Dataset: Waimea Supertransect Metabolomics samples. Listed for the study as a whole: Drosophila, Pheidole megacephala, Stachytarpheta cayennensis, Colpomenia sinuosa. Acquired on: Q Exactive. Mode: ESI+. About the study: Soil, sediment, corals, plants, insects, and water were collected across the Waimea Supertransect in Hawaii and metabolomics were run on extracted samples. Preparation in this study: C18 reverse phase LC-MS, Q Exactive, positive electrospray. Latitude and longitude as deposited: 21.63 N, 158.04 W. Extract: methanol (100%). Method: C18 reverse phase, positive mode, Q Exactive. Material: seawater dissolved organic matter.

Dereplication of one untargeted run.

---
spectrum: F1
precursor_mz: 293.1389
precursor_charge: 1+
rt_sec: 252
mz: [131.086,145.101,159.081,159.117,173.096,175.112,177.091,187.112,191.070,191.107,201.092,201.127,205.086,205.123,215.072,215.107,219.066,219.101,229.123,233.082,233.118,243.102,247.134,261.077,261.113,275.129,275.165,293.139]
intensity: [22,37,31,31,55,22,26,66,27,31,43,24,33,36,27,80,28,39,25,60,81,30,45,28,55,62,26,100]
Peaks explained: 275.129 C16H19O4+, 233.118 C14H17O3+, 233.082 C13H13O4+, 215.107 C14H15O2+, 187.112 C13H15O+, 173.096 C12H13O+. The ion is C16H21O5+.

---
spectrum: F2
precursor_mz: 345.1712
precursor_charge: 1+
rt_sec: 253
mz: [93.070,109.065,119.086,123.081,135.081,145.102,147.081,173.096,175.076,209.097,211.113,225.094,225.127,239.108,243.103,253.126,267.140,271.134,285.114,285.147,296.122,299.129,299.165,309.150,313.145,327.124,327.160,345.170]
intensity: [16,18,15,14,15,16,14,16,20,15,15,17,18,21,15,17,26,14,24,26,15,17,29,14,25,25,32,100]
The ion is C20H25O5+. Possibly formed in the source.

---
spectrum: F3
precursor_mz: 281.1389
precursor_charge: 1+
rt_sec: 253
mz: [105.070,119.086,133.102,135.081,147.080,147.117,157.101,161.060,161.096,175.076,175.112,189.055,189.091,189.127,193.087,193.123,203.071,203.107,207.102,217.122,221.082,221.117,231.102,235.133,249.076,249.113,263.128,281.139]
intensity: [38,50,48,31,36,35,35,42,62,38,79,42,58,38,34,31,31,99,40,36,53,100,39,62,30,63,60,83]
The ion is C15H21O5+.

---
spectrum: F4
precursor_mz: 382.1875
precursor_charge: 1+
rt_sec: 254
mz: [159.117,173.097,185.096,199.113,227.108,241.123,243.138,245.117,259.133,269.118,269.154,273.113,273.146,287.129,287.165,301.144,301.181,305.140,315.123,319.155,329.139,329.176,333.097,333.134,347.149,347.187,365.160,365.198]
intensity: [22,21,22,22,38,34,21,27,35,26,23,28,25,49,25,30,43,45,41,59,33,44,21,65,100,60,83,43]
Fragments: 365.160 C19H25O7+, 347.149 C19H23O6+. C19H28NO7+; most likely C19H24O7 as [M+NH4]+. No structure assigned.

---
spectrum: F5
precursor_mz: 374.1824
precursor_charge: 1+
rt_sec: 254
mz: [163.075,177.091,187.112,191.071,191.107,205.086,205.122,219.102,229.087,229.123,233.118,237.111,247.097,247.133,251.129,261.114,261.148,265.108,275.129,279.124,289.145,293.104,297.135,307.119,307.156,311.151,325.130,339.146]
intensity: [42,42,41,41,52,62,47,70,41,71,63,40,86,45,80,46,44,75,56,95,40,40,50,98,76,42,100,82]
Fragment formulas: 339.146 C17H23O7+, 325.130 C16H21O7+, 307.119 C16H19O6+, 279.124 C15H19O5+, 251.129 C14H19O4+, 247.097 C14H15O4+. C17H28NO8+; most likely C17H24O8 as [M+NH4]+. No structure assigned.

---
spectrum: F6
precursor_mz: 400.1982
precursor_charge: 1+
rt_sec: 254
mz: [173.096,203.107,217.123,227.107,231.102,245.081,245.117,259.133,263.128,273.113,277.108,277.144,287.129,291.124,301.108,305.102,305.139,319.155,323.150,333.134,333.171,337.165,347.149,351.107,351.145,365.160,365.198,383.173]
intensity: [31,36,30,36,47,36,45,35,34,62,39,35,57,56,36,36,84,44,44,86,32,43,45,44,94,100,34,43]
Assigned ions: 365.160 C19H25O7+, 351.145 C18H23O7+, 333.134 C18H21O6+, 305.139 C17H21O5+. C19H30NO8+; most likely C19H26O8 as [M+NH4]+. No structure assigned.

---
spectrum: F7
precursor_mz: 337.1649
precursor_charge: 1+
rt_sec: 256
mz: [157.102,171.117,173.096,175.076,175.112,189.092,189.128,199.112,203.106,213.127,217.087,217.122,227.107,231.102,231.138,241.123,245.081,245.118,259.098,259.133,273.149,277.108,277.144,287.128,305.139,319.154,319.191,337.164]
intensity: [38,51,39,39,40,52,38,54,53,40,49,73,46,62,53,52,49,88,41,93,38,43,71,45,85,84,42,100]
The ion is C18H25O6+.

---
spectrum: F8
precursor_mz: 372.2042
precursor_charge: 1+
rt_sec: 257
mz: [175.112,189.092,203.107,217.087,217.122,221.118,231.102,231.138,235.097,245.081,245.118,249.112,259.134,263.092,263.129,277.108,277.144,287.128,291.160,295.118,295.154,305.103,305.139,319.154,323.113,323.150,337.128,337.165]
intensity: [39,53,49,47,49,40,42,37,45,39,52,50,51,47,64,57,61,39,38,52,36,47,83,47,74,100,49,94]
C18H30NO7+; most likely C18H26O7 as [M+NH4]+. No structure assigned. Class: Prenol lipids.
